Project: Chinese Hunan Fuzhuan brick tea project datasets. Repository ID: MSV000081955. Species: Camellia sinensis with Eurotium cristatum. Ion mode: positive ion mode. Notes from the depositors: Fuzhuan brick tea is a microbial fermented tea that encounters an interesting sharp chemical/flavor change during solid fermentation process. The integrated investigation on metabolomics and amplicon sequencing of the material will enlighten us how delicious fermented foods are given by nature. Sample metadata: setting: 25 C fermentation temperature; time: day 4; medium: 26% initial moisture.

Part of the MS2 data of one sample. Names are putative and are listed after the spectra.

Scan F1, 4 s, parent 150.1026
strong (>30%): 109.0763 [C6H9N2+ (C2H3N lost)] 150.1027 [precursor]
medium (5-30%): 68.0497 [C4H6N+ (C4H6N2 lost)] 109.0398
weak (<5%): 113.9636 121.9909
Scan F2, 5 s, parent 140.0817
strong (>30%): 58.0291 [C2H4NO+ (C4H6N2 lost)]
medium (5-30%): 57.9352 98.0714 [C4H8N3+ (C2H2O lost)] 99.0554 [C4H7N2O+ (C2H3N lost)] 116.9719 140.0818 [precursor]
weak (<5%): 57.0452 [C2H5N2+ (C4H5NO lost)] 97.0762 111.9684 122.0715
Scan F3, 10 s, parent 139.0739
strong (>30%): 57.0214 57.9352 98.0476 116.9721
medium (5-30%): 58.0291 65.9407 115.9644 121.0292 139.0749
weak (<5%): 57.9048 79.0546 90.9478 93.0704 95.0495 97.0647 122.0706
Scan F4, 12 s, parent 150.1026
strong (>30%): 109.0763 [C6H9N2+ (C2H3N lost)] 150.1027 [precursor]
medium (5-30%): 68.0497 [C4H6N+ (C4H6N2 lost)] 109.0398
weak (<5%): 72.9371 90.9477 113.9636 131.9742
Scan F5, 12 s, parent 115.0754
strong (>30%): 69.0700 [C5H9+ (CH2O2 lost)] 97.0650 [C6H9O+ (H2O lost)]
medium (5-30%): 55.0546 [C4H7+ (C2H4O2 lost)] 55.9348 70.0652 72.0809 73.0649 [C4H9O+ (C2H2O lost)] 73.9298 79.0543 [C6H7+ (2 H2O lost)] 83.0492 [C5H7O+ (CH4O lost)] 115.0757 [precursor]
weak (<5%): 55.0184 57.0338 [C3H5O+ (C3H6O lost)] 57.9353 80.0494 88.0761 98.0599
Scan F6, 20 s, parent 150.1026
strong (>30%): 109.0762 [C6H9N2+ (C2H3N lost)] 150.1026 [precursor]
medium (5-30%): 68.0497 [C4H6N+ (C4H6N2 lost)] 109.0399
Scan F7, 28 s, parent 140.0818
strong (>30%): 58.0291 [C2H4NO+ (C4H6N2 lost)]
medium (5-30%): 99.0556 [C4H7N2O+ (C2H3N lost)] 140.0823 [precursor]
weak (<5%): 81.9687 82.9228 122.0730
Scan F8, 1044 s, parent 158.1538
strong (>30%): 102.0914 [C5H12NO+ (C4H8 lost)] 158.1539 [precursor]
medium (5-30%): 57.0702 [C4H9+]
weak (<5%): 95.0491 105.0447
Scan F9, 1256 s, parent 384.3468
strong (>30%): 338.3413 [C22H44NO+ (CH2O2 lost)]
medium (5-30%): 55.0547 [C4H7+] 57.0704 [C4H9+] 69.0702 [C5H9+] 321.3167
weak (<5%): 81.0701 83.0857 [C6H11+] 93.0098 93.0696 97.1014 [C7H13+] 165.8514 212.0281 224.7834 277.7650
Scan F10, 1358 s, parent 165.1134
strong (>30%): 83.0604 [C4H7N2+ (C4H6N2 lost)] 107.0604 [C6H7N2+ (C2H6N2 lost)] 124.0870 [C6H10N3+ (C2H3N lost)] 148.0869 [C8H10N3+ (NH3 lost)] 165.1136 [precursor]
medium (5-30%): 59.0606 [C2H7N2+] 66.0340 [C4H4N+ (C4H9N3 lost)]
Scan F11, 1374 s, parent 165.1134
strong (>30%): 83.0604 [C4H7N2+ (C4H6N2 lost)] 107.0605 [C6H7N2+ (C2H6N2 lost)] 124.0871 [C6H10N3+ (C2H3N lost)] 148.0870 [C8H10N3+ (NH3 lost)] 165.1136 [precursor]
medium (5-30%): 59.0606 [C2H7N2+] 66.0340 [C4H4N+ (C4H9N3 lost)]
Scan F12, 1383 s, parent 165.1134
strong (>30%): 83.0605 [C4H7N2+ (C4H6N2 lost)] 148.0869 [C8H10N3+ (NH3 lost)] 165.1137 [precursor]
medium (5-30%): 66.0341 [C4H4N+ (C4H9N3 lost)] 107.0604 [C6H7N2+ (C2H6N2 lost)] 124.0873 [C6H10N3+ (C2H3N lost)]
weak (<5%): 84.9432 100.8799 105.0979 110.0906

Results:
F1 (150.1026): The ion is C8H12N3+.
F2 (140.0817): The ion is C6H10N3O+.
F3 (139.0739): Unknown.
F4 (150.1026): The ion is C8H12N3+.
F5 (115.0754): Formula only (level 4): C6H10O2, [M+H]+.
F6 (150.1026): The ion is C8H12N3+.
F7 (140.0818): Likely formula C6H9N3O ([M+H]+, ion C6H10N3O+).
Ranked candidates for C6H9N3O [M+H]+: 4-Amino-5-hydroxymethyl-2-methylpyrimidine, Cc1ncc(CO)c(=N)[nH]1: 0.09 | 2-methoxy-4,6-dimethyl-1,3,5-triazine, COc1nc(C)nc(C)n1: 0.05 | Cc1nc(C)nc(CO)n1 (in silico): 0.03 | none of these: 0.83
F8 (158.1538): Likely formula C9H19NO ([M+H]+, ion C9H20NO+).
Ranked candidates for C9H19NO [M+H]+: N,N-dibutylformamide, CCCCN(C=O)CCCC: 0.38 | N-tert-butyl-2,2-dimethylpropanamide, CC(C)(C)NC(=O)C(C)(C)C: 0.09 | none of these: 0.53
F9 (384.3468): Likely formula C23H45NO3 ([M+H]+, ion C23H46NO3+).
F10 (165.1134): The ion is C8H13N4+.
F11 (165.1134): The ion is C8H13N4+.
F12 (165.1134): The ion is C8H13N4+.
